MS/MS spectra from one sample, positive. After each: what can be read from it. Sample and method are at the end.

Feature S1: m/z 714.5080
81.0381 [6] / 95.0537 [8] / 99.0538 [4] / 120.9405 [13] / 123.0897 [7] / 133.0803 [4] / 135.0940 [4] / 161.1088 [7] / 184.0504 [4] / 245.2064 [5] / 263.2236 [12] [C17H29NO+•] / 264.2230 [5] / 337.2648 [8] / 338.2630 [3] / 457.2209 [4] / 573.4866 [36] [C37H65O4+ (C2H8NO4P lost)] / 574.4892 [18] / 575.5038 [21] [C37H67O4+ (C2H6NO4P lost)] / 576.5007 [6] [C36H66NO4+ (C3H7O4P lost)] / 577.5160 [7] [C37H69O4+ (C2H4NO4P lost)] / 599.5017 [100] / 600.5090 [33] [C35H71NO4P+ (C4H2O4 lost)] / 601.5056 [5] / 613.4873 [3] / 614.4828 [3] / 621.4836 [56] [C34H70O7P+ (C5H3NO lost)] / 622.4807 [5] [C33H69NO7P+ (C6H4O lost)] / 694.6747 [5]
phosphatidylethanolamine; PE 34:3; C39H72NO8P; [M+H]+. RT 362 s.

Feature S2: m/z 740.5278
93.0400 [6] / 120.9402 [8] / 124.9120 [12] / 135.0927 [5] / 142.9257 [10] / 161.1118 [6] / 163.9865 [4] / 184.0534 [30] / 263.2218 [10] [C14H31O4+] / 303.2194 [5] / 306.2707 [8] / 337.2604 [9] / 461.1992 [63] / 462.2067 [14] / 463.2006 [6] / 579.5272 [4] / 598.4880 [4] / 599.4999 [100] / 600.5103 [35] [C35H71NO4P+ (C6H4O4 lost)] / 601.5126 [18] / 603.5292 [17] / 604.5387 [4] / 639.5073 [5] / 695.4573 [5] / 737.4991 [4] / 737.6138 [8] / 738.6215 [4] / 740.5186 [4] [C41H75NO8P+ precursor]
[M+H]+ of PE 36:4, C41H74NO8P (rule-based lipid annotation). RT 389 s.

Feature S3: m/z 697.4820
81.0394 [5] / 95.0566 [10] / 109.0728 [8] / 119.0602 [3] / 121.0741 [4] / 123.0908 [5] / 133.0759 [3] / 137.1084 [4] / 149.1097 [3] / 151.1270 [3] / 154.9866 [7] / 175.1268 [4] / 189.1426 [4] / 245.2110 [8] [C14H29O3+] / 263.2238 [22] / 319.2561 [3] / 337.2635 [18] / 338.2666 [3] / 543.4705 [3] / 561.4867 [4] [C36H65O4+ (C3H5O4P lost)] / 575.5032 [8] [C37H67O4+ (C2H3O4P lost)] / 576.5052 [3] / 597.4869 [11] [C39H65O4+ (H5O4P lost)] / 598.4880 [5] / 599.5020 [100] [C39H67O4+ (H3PO4 lost)] / 600.5062 [54] / 601.5076 [12] / 695.4772 [5]
Likely formula C39H69O8P ([M+H]+, ion C39H70O8P+). Likely class: Glycerophospholipids. (p = 0.93). RT 390 s.

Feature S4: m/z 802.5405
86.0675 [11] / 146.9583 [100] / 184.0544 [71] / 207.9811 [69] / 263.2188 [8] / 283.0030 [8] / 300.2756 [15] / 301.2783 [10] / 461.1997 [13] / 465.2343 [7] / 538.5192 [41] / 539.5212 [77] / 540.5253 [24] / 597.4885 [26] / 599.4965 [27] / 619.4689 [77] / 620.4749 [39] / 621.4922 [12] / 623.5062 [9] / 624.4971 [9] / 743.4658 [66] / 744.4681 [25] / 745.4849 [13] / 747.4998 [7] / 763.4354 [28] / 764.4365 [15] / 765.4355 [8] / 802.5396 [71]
No annotation. RT 370 s.

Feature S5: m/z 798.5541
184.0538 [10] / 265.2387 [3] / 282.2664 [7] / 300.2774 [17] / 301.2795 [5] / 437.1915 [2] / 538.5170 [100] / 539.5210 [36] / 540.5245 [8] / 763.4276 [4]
No confident match or formula. RT 359 s.

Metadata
Organism: Cortinarius alboglobosus
MS platform: impact HD
Study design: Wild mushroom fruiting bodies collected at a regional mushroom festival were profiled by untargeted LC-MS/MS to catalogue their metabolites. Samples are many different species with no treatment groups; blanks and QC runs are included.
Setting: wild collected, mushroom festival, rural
Material: mushroom fruiting body tissue
Extract: methanol
Dataset: Mount Pisgah Mushrooms 2019 Samples
Keywords: Mushrooms, Mount Pisgah
Accession: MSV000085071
